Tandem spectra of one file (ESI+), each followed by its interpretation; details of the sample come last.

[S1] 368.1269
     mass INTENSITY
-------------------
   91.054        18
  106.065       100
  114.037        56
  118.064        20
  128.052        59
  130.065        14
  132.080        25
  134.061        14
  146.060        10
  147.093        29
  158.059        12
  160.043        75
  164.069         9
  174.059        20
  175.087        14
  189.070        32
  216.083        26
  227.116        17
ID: C16H22N3O5S+; most likely C16H21N3O5S as [M+H]+. No structure assigned. Class: Carboxylic acids and derivatives. Estimated probability 0.94. Elutes at 153 s.
Candidates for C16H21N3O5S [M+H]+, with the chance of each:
  CC1(C)SC(C(NC(=O)C(N)c2ccccc2)C(=O)O)NC1C(=O)O: 0.48
  not listed: 0.52
Fragment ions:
  227.116 = C11H17NO4+•
  216.083 = C13H14NS+
  175.087 = C10H11N2O+
  174.059 = C7H12NO2S+
  160.043 = C6H10NO2S+
  158.059 = C10H8NO+
  146.060 = C9H8NO+
  134.061 = C8H8NO+
  132.080 = C9H10N+
  130.065 = C9H8N+
  128.052 = C6H10NS+
  118.064 = C8H8N+
  114.037 = C5H8NS+
  106.065 = C7H8N+
  91.054 = C7H7+

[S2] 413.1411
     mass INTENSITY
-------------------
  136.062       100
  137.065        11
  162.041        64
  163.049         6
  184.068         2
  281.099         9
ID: Level 3: C15H20N6O8 | [M+H]+ | N6-Threonylcarbamoyladenosine or isomer | CC(O)C(NC(=O)Nc1ncnc2c1ncn2C1OC(CO)C(O)C1O)C(=O)O. (Purine nucleosides). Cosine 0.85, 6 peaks. Elutes at 172 s.
Fragment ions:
  281.099 = C10H13N6O4+
  162.041 = C6H4N5O+
  136.062 = C5H6N5+

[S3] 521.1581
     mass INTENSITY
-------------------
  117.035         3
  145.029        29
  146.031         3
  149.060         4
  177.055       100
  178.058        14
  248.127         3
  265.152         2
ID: Ion formula C24H29N2O9S+; adduct and structure open. Class: Cinnamic acids and derivatives. Estimated probability 0.99. Elutes at 236 s.
Fragment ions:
  177.055 = C10H9O3+
  149.060 = C9H9O2+
  145.029 = C9H5O2+

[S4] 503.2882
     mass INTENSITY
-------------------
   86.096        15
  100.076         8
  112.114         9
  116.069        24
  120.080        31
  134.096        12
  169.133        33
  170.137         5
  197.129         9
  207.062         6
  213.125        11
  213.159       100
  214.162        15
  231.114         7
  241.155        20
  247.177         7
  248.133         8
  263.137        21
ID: C26H39N4O6+; most likely C26H38N4O6 as [M+H]+. No structure assigned. Estimated probability 0.90. Elutes at 252 s.
Fragment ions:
  263.137 = C14H19N2O3+
  247.177 = C10H23N4O3+
  241.155 = C12H21N2O3+
  213.159 = C11H21N2O2+
  213.125 = C13H15N3+•
  207.062 = C6H11N2O6+
  197.129 = C10H17N2O2+
  169.133 = C9H17N2O+
  134.096 = C9H12N+
  120.080 = C8H10N+
  100.076 = C5H10NO+
  86.096 = C5H12N+

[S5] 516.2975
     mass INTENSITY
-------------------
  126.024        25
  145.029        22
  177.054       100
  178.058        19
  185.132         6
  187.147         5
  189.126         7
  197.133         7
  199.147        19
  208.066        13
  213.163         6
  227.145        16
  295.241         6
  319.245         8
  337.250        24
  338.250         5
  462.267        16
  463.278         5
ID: Ion formula C26H46NO7S+; adduct and structure open. Class: Steroids and steroid derivatives. Estimated probability 0.99. Elutes at 259 s.
Candidates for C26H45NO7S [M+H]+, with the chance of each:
  taurohyocholic acid, CC(CCC(=O)NCCS(=O)(=O)O)C1CCC2C3C(O)C(O)C4CC(O)CCC4(C)C3CCC12C: 0.14
  CC(CCC(=O)NCCS(=O)(=O)O)C1CCC2C3(O)CCC4CC(O)CCC4(C)C3CC(O)C12C: 0.12
  Taurocholic acid, CC(CCC(=O)NCCS(=O)(=O)O)C1CCC2C3C(O)CC4CC(O)CCC4(C)C3CC(O)C12C: 0.06
  CC(CCC(=O)NCCS(=O)(=O)O)C1CCC2C3CC(O)C4CC(O)CCC4(C)C3CC(O)C12C: 0.04
  not listed: 0.64
Fragment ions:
  462.267 = C26H40NO4S+
  338.250 = C20H36NOS+
  337.250 = C24H33O+
  319.245 = C21H35S+
  227.145 = C13H23OS+
  213.163 = C16H21+
  199.147 = C15H19+
  197.133 = C15H17+
  187.147 = C14H19+
  185.132 = C14H17+
  177.054 = C10H9O3+

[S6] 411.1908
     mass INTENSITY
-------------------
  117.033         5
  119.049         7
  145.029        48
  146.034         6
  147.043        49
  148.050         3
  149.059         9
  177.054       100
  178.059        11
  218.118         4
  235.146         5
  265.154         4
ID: Ion formula C23H27N2O5+; adduct and structure open. Class: Cinnamic acids and derivatives. Estimated probability 1.00. Elutes at 261 s.
Fragment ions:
  177.054 = C10H9O3+
  149.059 = C9H9O2+
  147.043 = C9H7O2+
  145.029 = C9H5O2+
  119.049 = C8H7O+
  117.033 = C8H5O+

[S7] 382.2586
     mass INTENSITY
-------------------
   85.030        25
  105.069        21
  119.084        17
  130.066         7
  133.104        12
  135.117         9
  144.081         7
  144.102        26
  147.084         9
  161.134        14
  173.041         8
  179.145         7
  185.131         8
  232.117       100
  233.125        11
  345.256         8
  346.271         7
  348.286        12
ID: Ion formula C21H36NO5+; adduct and structure open. Estimated probability 0.92. Elutes at 329 s.
Fragment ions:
  232.117 = C10H18NO5+
  144.102 = C7H14NO2+
  144.081 = C10H10N+
  135.117 = C10H15+
  119.084 = C9H11+
  105.069 = C8H9+

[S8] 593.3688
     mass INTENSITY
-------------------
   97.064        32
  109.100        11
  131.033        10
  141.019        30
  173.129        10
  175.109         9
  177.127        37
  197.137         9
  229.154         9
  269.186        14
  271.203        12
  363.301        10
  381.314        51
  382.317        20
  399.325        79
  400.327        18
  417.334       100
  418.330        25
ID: C33H53O9+; most likely C33H52O9 as [M+H]+. No structure assigned. Class: Steroids and steroid derivatives. Estimated probability 0.92. Elutes at 350 s.
Fragment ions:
  417.334 = C27H45O3+
  399.325 = C27H43O2+
  381.314 = C27H41O+
  271.203 = C19H27O+
  177.127 = C12H17O+
  141.019 = C6H5O4+
  131.033 = C5H7O4+
  97.064 = C6H9O+

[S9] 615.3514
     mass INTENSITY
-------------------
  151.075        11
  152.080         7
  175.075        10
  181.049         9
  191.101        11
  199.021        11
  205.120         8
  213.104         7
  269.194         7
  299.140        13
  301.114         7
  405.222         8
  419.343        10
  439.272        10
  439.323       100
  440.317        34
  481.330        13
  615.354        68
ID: C33H52NaO9+; most likely C33H52O9 as [M+Na]+. No structure assigned. Class: Steroids and steroid derivatives. Another ion of the same compound would help confirm this. Estimated probability 0.91. Elutes at 350 s.
Fragment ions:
  615.354 = precursor
  439.323 = C29H43O3+
  405.222 = C21H34NaO6+
  205.120 = C11H18NaO2+
  199.021 = C6H8NaO6+
  181.049 = C9H9O4+
  175.075 = C11H11O2+
  151.075 = C9H11O2+

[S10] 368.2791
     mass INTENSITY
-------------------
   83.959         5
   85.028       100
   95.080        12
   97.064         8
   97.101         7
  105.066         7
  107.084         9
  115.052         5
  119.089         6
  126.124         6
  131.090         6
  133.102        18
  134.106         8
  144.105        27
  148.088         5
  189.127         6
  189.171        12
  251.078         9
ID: Ion formula C21H38NO4+; adduct and structure open. Class: Fatty Acyls. Estimated probability 0.98. Elutes at 374 s.
Fragment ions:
  189.127 = C13H17O+
  97.101 = C7H13+
  97.064 = C6H9O+
  85.028 = C4H5O2+

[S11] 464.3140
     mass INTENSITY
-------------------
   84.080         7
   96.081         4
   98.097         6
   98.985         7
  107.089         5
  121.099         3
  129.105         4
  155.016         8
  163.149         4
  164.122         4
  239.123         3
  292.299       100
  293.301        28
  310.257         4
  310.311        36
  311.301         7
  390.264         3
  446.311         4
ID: C23H47NO6P+; most likely C23H46NO6P as [M+H]+. No structure assigned. Class: Glycerophospholipids. Estimated probability 0.93. Elutes at 414 s.
Candidates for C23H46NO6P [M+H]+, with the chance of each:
  CCCCCC=CCC=CCCCCCCCCNCCOP(=O)(O)OCC(O)CO (in silico): 0.14
  not listed: 0.86
Fragment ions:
  310.311 = C20H40NO+
  292.299 = C20H38N+
  98.985 = H4O4P+
  98.097 = C6H12N+
  84.080 = C5H10N+

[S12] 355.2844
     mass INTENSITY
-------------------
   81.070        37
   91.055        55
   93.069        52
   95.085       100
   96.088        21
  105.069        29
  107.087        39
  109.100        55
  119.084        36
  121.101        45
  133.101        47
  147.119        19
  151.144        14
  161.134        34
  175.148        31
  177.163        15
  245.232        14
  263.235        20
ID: C21H39O4+; most likely C21H38O4 as [M+H]+. No structure assigned. Class: Fatty Acyls. Estimated probability 0.96. Elutes at 462 s.
Fragment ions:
  177.163 = C13H21+
  175.148 = C13H19+
  133.101 = C10H13+
  121.101 = C9H13+
  119.084 = C9H11+
  95.085 = C7H11+
  93.069 = C7H9+
  91.055 = C7H7+
  81.070 = C6H9+

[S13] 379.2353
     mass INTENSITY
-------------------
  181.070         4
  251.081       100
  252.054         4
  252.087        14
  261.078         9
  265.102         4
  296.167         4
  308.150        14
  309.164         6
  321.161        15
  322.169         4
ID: C24H31N2O2+; most likely C24H30N2O2 as [M+H]+. No structure assigned. Class: Anthracenes. Estimated probability 0.96. Elutes at 555 s.
Candidates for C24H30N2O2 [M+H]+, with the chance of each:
  1,4-bis(pentylamino)anthracene-9,10-dione, CCCCCNc1ccc(NCCCCC)c2c1C(=O)c1ccccc1C2=O: 0.51
  1,4-bis(3-methylbutylamino)anthracene-9,10-dione, CC(C)CCNc1ccc(NCCC(C)C)c2c1C(=O)c1ccccc1C2=O: 0.10
  not listed: 0.39
Fragment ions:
  321.161 = C20H21N2O2+
  308.150 = C19H20N2O2+•
  251.081 = C15H11N2O2+

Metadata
Sample origin: Mus musculus
Acquired on: maXis
Preparation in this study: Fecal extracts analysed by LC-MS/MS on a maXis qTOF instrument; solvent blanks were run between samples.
Treatment: antibiotics (ampicillin, vancomycin, neomycin, metronidazole) and bile acid gavage
Method: maXis qTOF, LC-MS/MS
Material: feces
Time: week 1
Data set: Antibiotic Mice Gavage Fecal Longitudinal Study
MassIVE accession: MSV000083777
